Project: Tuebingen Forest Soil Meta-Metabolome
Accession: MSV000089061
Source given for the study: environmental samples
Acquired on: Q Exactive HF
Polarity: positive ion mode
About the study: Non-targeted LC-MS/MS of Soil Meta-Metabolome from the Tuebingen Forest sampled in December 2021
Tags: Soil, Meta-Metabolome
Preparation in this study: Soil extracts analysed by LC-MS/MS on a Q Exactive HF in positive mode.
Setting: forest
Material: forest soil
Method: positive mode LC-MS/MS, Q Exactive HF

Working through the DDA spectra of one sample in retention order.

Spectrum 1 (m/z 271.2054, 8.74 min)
strong (>30%): 81.070 [C6H9+] 95.086 [C7H11+] 105.070 [C8H9+] 109.101 [C8H13+] 119.086 [C9H11+] 145.101 147.080 171.117 [C13H15+] 185.133 [C14H17+ (C5H10O lost)] 271.205 [C19H27O+ (precursor)]
Interpretation: The ion is C19H27O+.

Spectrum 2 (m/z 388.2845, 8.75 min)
strong (>30%): 74.097 [C4H12N+]
medium (5-30%): 57.071 [C4H9+] 109.101 [C8H13+] 269.190 [C19H25O+] 270.193 297.185 315.196 [C20H27O3+ (C4H11N lost)]
weak (<5%): 75.100 149.023 219.062
Interpretation: The ion is C24H38NO3+.

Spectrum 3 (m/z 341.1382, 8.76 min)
strong (>30%): 137.060 [C8H9O2+]
medium (5-30%): 74.097 95.086 [C7H11+] 138.063 175.076 [C11H11O2+] 187.076 [C12H11O2+] 189.091 [C12H13O2+] 213.091 [C14H13O2+] 279.101 [C18H15O3+ (C2H6O2 lost)] 291.102 [C19H15O3+ (CH6O2 lost)]
Interpretation: The ion is C20H21O5+.
Candidates, with the chance of each: 0.23 pinoresinol, COc1cc(C2OCC3C(c4ccc(O)c(OC)c4)OCC23)ccc1O as [M+H-H2O]+; 0.03 COc1cc(C2OCC3C(c4ccc5c(c4)CO5)OCC23)ccc1O as [M+H]+; 0.74 none of these

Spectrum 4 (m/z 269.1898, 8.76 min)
strong (>30%): 109.101 [C8H13+] 158.190 269.189 [C19H25O+ (precursor)]
medium (5-30%): 57.071 [C4H9+] 81.070 [C6H9+] 95.086 [C7H11+] 147.080 149.096 187.112 [C13H15O+ (C6H10 lost)] 211.148 [C16H19+ (C3H6O lost)]
Interpretation: The ion is C19H25O+.

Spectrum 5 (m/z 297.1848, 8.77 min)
strong (>30%): 95.086 [C7H11+] 109.101 [C8H13+] 145.101 171.080 [C12H11O+] 185.096 [C13H13O+] 195.117 [C15H15+] 251.179 [C19H23+ (CH2O2 lost)] 253.195 [C19H25+ (CO2 lost)] 269.189 297.185 [C20H25O2+ (precursor)]
Interpretation: The ion is C20H25O2+.

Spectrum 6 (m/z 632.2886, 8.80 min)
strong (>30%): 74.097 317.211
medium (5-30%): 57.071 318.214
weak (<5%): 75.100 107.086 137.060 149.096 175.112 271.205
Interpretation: Not annotated.

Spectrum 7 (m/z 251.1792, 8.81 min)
strong (>30%): 81.070 [C6H9+] 95.086 [C7H11+] 195.117 [C15H15+ (C4H8 lost)] 197.133 [C15H17+ (C4H6 lost)] 209.132 [C16H17+ (C3H6 lost)] 251.179 [C19H23+ (precursor)]
medium (5-30%): 155.086 [C12H11+ (C7H12 lost)] 157.101 [C12H13+ (C7H10 lost)] 181.101 [C14H13+ (C5H10 lost)] 211.148 [C16H19+ (C3H4 lost)]
Interpretation: The ion is C19H23+.

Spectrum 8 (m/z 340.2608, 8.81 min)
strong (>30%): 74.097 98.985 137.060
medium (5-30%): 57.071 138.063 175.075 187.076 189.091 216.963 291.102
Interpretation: No confident match or formula.

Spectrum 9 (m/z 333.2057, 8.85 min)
strong (>30%): 107.086 [C8H11+] 213.127 [C15H17O+] 231.138 [C15H19O2+] 269.190 [C19H25O+ (CH2O2 + H2O lost)] 315.195 [C20H27O3+ (H2O lost)] 333.206 [C20H29O4+ (precursor)]
medium (5-30%): 81.070 [C6H9+] 121.101 277.143 [C16H21O4+ (C4H8 lost)] 287.199
Interpretation: C20H29O4+; most likely C20H28O4 as [M+H]+. No structure assigned.
Candidates for C20H28O4 [M+H]+, with the chance of each: 0.20 CC(C)(O)c1ccc2c(c1)C(O)CC1C(C)(C(=O)O)CCCC21C; 0.12 C=CC1(C)CCC2=C(C(=O)CC3C(C)(C(=O)O)CCCC23C)C1O; 0.07 C=C1CCC2C(C)(CO)C(O)CCC2(C)C1C=CC1=CCOC1=O; 0.03 C=C1C(=O)OC23CCC4C(C)(C(=O)O)CCCC4(C)C2CCC1C3; 0.58 none of these

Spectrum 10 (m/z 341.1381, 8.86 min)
strong (>30%): 137.060 [C8H9O2+]
medium (5-30%): 69.034 [C4H5O+] 74.097 138.063 151.039 [C8H7O3+] 175.075 [C11H11O2+] 187.076 [C12H11O2+] 189.091 [C12H13O2+] 291.101 299.106
Interpretation: The ion is C20H21O5+.
Candidates, with the chance of each: 0.23 pinoresinol, COc1cc(C2OCC3C(c4ccc(O)c(OC)c4)OCC23)ccc1O as [M+H-H2O]+; 0.03 COc1cc(C2OCC3C(c4ccc5c(c4)CO5)OCC23)ccc1O as [M+H]+; 0.74 none of these

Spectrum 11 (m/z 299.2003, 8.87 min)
strong (>30%): 133.101 145.065 [C10H9O+] 145.101 147.080 187.111 [C13H15O+] 253.158 253.194 299.200 [C20H27O2+ (precursor)]
medium (5-30%): 109.101 [C8H13+] 155.086 [C12H11+]
Interpretation: The ion is C20H27O2+.

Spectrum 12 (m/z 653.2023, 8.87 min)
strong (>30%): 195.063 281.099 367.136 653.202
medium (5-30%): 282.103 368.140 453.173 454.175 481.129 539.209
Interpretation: Not annotated.

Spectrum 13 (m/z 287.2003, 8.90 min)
strong (>30%): 85.065 [C5H9O+] 95.086 [C7H11+] 107.086 [C8H11+] 109.102 [C8H13+] 119.086 [C9H11+] 133.101 147.117 159.117 269.190 [C19H25O+ (H2O lost)] 287.200 [C19H27O2+ (precursor)]
Interpretation: The ion is C19H27O2+.

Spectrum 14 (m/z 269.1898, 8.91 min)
strong (>30%): 95.086 [C7H11+] 109.101 [C8H13+] 147.080 149.096 254.166 [C18H22O+•] 269.189 [C19H25O+ (precursor)]
medium (5-30%): 81.070 [C6H9+] 161.096 [C11H13O+] 169.101 [C13H13+] 213.128 [C15H17O+ (C4H8 lost)]
Interpretation: The ion is C19H25O+.

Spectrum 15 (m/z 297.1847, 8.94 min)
strong (>30%): 95.086 [C7H11+] 107.086 [C8H11+] 145.101 155.085 [C12H11+] 195.117 [C15H15+] 197.132 [C15H17+] 211.148 [C16H19+ (C4H6O2 lost)] 251.179 [C19H23+ (CH2O2 lost)] 253.195 [C19H25+ (CO2 lost)] 297.184 [C20H25O2+ (precursor)]
Interpretation: The ion is C20H25O2+.

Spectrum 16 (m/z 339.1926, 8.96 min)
strong (>30%): 137.060 [C8H9O2+] 339.193 [C20H28NaO3+ (precursor)]
medium (5-30%): 74.097 175.075 [C11H11O2+] 291.101 319.098
weak (<5%): 138.063 151.039 [C8H7O3+] 187.075 [C12H11O2+] 189.091 [C12H13O2+]
Interpretation: C20H28NaO3+; most likely C20H28O3 as [M+Na]+. No structure assigned.
Candidates for C20H28O3 [M+Na]+, with the chance of each: 0.07 CC(C)c1ccc2c(c1)C(O)CC1C(C)(C(=O)O)CCCC21C; 0.04 Pisiferic acid, CC(C)c1cc2c(cc1O)C1(C(=O)O)CCCC(C)(C)C1CC2; 0.89 none of these

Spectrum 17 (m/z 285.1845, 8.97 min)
strong (>30%): 81.070 [C6H9+] 95.086 [C7H11+] 107.086 [C8H11+] 109.101 [C8H13+] 133.101 149.096 159.116 185.132 [C14H17+] 241.195 [C18H25+ (CO2 lost)] 285.184 [C19H25O2+ (precursor)]
Interpretation: The ion is C19H25O2+.

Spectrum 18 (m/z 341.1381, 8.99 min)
strong (>30%): 137.060 [C8H9O2+]
medium (5-30%): 74.097 138.063 175.075 [C11H11O2+] 185.133 [C14H17+] 187.075 [C12H11O2+] 189.091 [C12H13O2+] 201.091 [C13H13O2+] 229.122 [C15H17O2+] 291.101
Interpretation: The ion is C20H21O5+.
Candidates, with the chance of each: 0.23 pinoresinol, COc1cc(C2OCC3C(c4ccc(O)c(OC)c4)OCC23)ccc1O as [M+H-H2O]+; 0.03 COc1cc(C2OCC3C(c4ccc5c(c4)CO5)OCC23)ccc1O as [M+H]+; 0.74 none of these

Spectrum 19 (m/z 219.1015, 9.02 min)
strong (>30%): 105.070 [C8H9+] 119.086 [C9H11+] 131.086 159.081 [C11H11O+ (C2H4O2 lost)] 159.117 174.068 [C11H10O2+•] 189.091 [C12H13O2+ (CH2O lost)] 201.091 [C13H13O2+ (H2O lost)] 219.101 [C13H15O3+ (precursor)]
medium (5-30%): 133.102
Interpretation: The ion is C13H15O3+.
Candidates for C13H16O4 [M+H-H2O]+, with the chance of each: 0.19 COc1cc(C2OCC3COCC32)ccc1O; 0.09 COc1ccc(C2OCC3COCC32)cc1O; 0.06 COc1cc(C23COCC2COC3)ccc1O; 0.66 none of these

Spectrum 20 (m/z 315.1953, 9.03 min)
strong (>30%): 149.096 241.195 [C18H25+ (C2H2O3 lost)] 269.190 [C19H25O+ (CH2O2 lost)] 287.200 [C19H27O2+ (CO lost)] 315.195 [C20H27O3+ (precursor)]
medium (5-30%): 147.080 187.112 [C13H15O+] 227.143 [C16H19O+ (C4H8O2 lost)] 271.205 288.204
Interpretation: The ion is C20H27O3+.
Candidates, with the chance of each: 0.07 sphaeropsidin C, C=CC1(C)C=C2C(=O)CC3C(C)(C)CCCC3(C(=O)O)C2(O)CC1 as [M+H-H2O]+; 0.03 CC(C)c1ccc2c(c1)C(=O)CC1C(C)(C(=O)O)CCCC21C as [M+H]+; 0.90 none of these

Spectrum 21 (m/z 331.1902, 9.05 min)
strong (>30%): 269.190 [C19H25O+ (CH2O3 lost)] 287.200 315.195 331.189 [C20H27O4+ (precursor)]
medium (5-30%): 95.086 [C7H11+] 107.086 [C8H11+] 121.101 161.096 [C11H13O+] 203.106 [C13H15O2+] 285.184 [C19H25O2+ (CH2O2 lost)]
Interpretation: The ion is C20H27O4+.

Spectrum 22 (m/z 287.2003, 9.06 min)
strong (>30%): 109.101 [C8H13+] 147.080 189.127 [C13H17O+ (C6H10O lost)] 215.143 [C15H19O+ (C4H8O lost)] 271.205 287.199 [C19H27O2+ (precursor)]
medium (5-30%): 107.086 [C8H11+] 133.065 [C9H9O+] 133.101 229.158 [C16H21O+ (C3H6O lost)]
Interpretation: The ion is C19H27O2+.

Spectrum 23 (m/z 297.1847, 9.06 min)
strong (>30%): 145.101 155.086 [C12H11+] 195.117 [C15H15+] 251.179 [C19H23+ (CH2O2 lost)] 253.194 297.184 [C20H25O2+ (precursor)]
medium (5-30%): 81.070 [C6H9+] 131.086 209.132 [C16H17+ (C4H8O2 lost)] 211.148 [C16H19+ (C4H6O2 lost)]
Interpretation: The ion is C20H25O2+.
Candidates, with the chance of each: 0.15 CC(C)(O)c1ccc2c(c1)C(O)CC1C(C)(C(=O)O)CCCC21C as [M+H-2H2O]+; 0.05 CC1=C(C(=O)O)CCC2(C)c3ccc(C(C)(C)O)cc3CCC12 as [M+H-H2O]+; 0.80 none of these

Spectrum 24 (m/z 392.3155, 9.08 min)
strong (>30%): 74.097
medium (5-30%): 57.071 [C4H9+] 69.071 [C5H9+]
weak (<5%): 67.055 75.100 81.070 [C6H9+] 95.086 [C7H11+] 105.070 109.102 121.101
Interpretation: The ion is C24H42NO3+.

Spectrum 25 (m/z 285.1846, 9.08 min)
strong (>30%): 81.070 [C6H9+] 95.086 [C7H11+] 107.086 [C8H11+] 109.101 [C8H13+] 119.086 [C9H11+] 133.101 157.101 [C12H13+] 185.133 [C14H17+] 243.138 [C16H19O2+ (C3H6 lost)] 285.185 [C19H25O2+ (precursor)]
Interpretation: The ion is C19H25O2+.

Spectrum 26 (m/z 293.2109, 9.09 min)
strong (>30%): 81.070 [C6H9+] 95.086 [C7H11+] 293.211 [C18H29O3+ (precursor)]
medium (5-30%): 67.055 [C5H7+] 69.071 [C5H9+] 83.086 [C6H11+] 93.070 [C7H9+] 123.081 [C8H11O+] 151.112 [C10H15O+] 277.216
Interpretation: The ion is C18H29O3+.

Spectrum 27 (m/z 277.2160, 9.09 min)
strong (>30%): 67.055 [C5H7+] 69.071 [C5H9+] 79.055 [C6H7+] 81.070 [C6H9+] 93.070 [C7H9+] 95.086 [C7H11+] 107.086 [C8H11+] 121.101 135.117 [C10H15+] 277.216 [C18H29O2+ (precursor)]
Interpretation: The ion is C18H29O2+.

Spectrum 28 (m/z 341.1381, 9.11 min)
strong (>30%): 137.060 [C8H9O2+]
medium (5-30%): 74.097 81.071 [C6H9+] 135.044 [C8H7O2+] 138.063 175.075 [C11H11O2+] 187.076 [C12H11O2+] 189.091 [C12H13O2+] 216.764 291.101 [C19H15O3+ (CH6O2 lost)]
Interpretation: The ion is C20H21O5+.

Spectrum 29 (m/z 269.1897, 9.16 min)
strong (>30%): 95.086 [C7H11+] 107.086 [C8H11+] 147.080 269.190 [C19H25O+ (precursor)]
medium (5-30%): 81.070 [C6H9+] 109.101 [C8H13+] 133.101 149.096 185.132 [C14H17+ (C5H8O lost)] 227.143 [C16H19O+ (C3H6 lost)]
Interpretation: The ion is C19H25O+.

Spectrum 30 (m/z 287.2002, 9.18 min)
strong (>30%): 81.070 [C6H9+] 95.086 [C7H11+] 107.086 [C8H11+] 123.080 [C8H11O+] 133.101 147.080 147.117 227.143 [C16H19O+ (C3H8O lost)] 269.190 [C19H25O+ (H2O lost)] 287.200 [C19H27O2+ (precursor)]
Interpretation: The ion is C19H27O2+.

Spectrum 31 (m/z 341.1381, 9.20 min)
strong (>30%): 137.060 [C8H9O2+]
medium (5-30%): 74.097 95.086 [C7H11+] 138.063 175.075 [C11H11O2+] 187.075 [C12H11O2+] 189.091 [C12H13O2+] 218.136 263.106 291.101
Interpretation: The ion is C20H21O5+.
Candidates, with the chance of each: 0.23 pinoresinol, COc1cc(C2OCC3C(c4ccc(O)c(OC)c4)OCC23)ccc1O as [M+H-H2O]+; 0.03 COc1cc(C2OCC3C(c4ccc5c(c4)CO5)OCC23)ccc1O as [M+H]+; 0.74 none of these

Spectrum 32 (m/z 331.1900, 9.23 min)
strong (>30%): 331.190 [C20H27O4+ (precursor)]
medium (5-30%): 71.050 [C4H7O+] 107.086 [C8H11+] 163.075 [C10H11O2+] 215.143 [C15H19O+] 231.138 [C15H19O2+] 269.189 285.184 287.200 [C19H27O2+ (CO2 lost)] 315.195
Interpretation: C20H27O4+; most likely C20H26O4 as [M+H]+. No structure assigned.

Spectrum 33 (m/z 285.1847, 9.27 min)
strong (>30%): 81.070 [C6H9+] 95.086 [C7H11+] 107.086 [C8H11+] 109.101 [C8H13+] 131.086 133.101 145.101 159.117 267.174 [C19H23O+ (H2O lost)] 285.184 [C19H25O2+ (precursor)]
Interpretation: The ion is C19H25O2+.

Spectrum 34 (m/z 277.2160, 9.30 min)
strong (>30%): 67.055 [C5H7+] 79.055 [C6H7+] 81.070 [C6H9+] 93.070 [C7H9+] 95.086 [C7H11+] 107.086 [C8H11+] 121.101 135.117 [C10H15+] 235.169 [C15H23O2+ (C3H6 lost)] 277.216 [C18H29O2+ (precursor)]
Interpretation: The ion is C18H29O2+.

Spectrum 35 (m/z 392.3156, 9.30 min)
strong (>30%): 74.097 [C4H12N+]
medium (5-30%): 57.071 [C4H9+]
weak (<5%): 69.070 75.100
Interpretation: Tentative composition C24H42NO3+.

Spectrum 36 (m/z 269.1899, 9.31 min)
strong (>30%): 109.101 [C8H13+] 149.096 269.190 [C19H25O+ (precursor)]
medium (5-30%): 81.070 [C6H9+] 95.086 [C7H11+] 121.101 147.080 150.099 175.112 [C12H15O+ (C7H10 lost)] 189.127 [C13H17O+ (C6H8 lost)]
Interpretation: The ion is C19H25O+.

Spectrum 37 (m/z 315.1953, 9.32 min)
strong (>30%): 149.096 315.195 [C20H27O3+ (precursor)]
medium (5-30%): 109.101 [C8H13+] 147.080 161.096 [C11H13O+] 175.112 [C12H15O+] 187.112 [C13H15O+] 189.127 [C13H17O+] 269.190 [C19H25O+ (CH2O2 lost)] 271.205
Interpretation: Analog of 9-hydroxy-1,4a-dimethyl-7-propan-2-yl-2,3,4,9,10,10a-hexahydrophenanthrene-1-carboxylic acid (CC(C)c1ccc2c(c1)C(O)CC1C(C)(C(=O)O)CCCC21C); mass difference -2.0157, -H2. 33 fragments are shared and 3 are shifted. That gives C20H26O3 ([M+H]+). Most simply two fewer hydrogens (one more ring or double bond), position undetermined. The link is tentative.

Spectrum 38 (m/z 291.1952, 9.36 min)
strong (>30%): 67.055 [C5H7+] 81.070 [C6H9+] 93.070 [C7H9+] 95.086 [C7H11+] 107.049 [C7H7O+] 149.096 291.195 [C18H27O3+ (precursor)]
medium (5-30%): 69.070 [C5H9+] 95.050 [C6H7O+] 107.086 [C8H11+]
Interpretation: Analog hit: FA 18:3;O2 | [M+H-H2O]+ | delta -2.0157 | -H2. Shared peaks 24, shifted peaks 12. Ion formula C18H27O3+. The link is tentative.
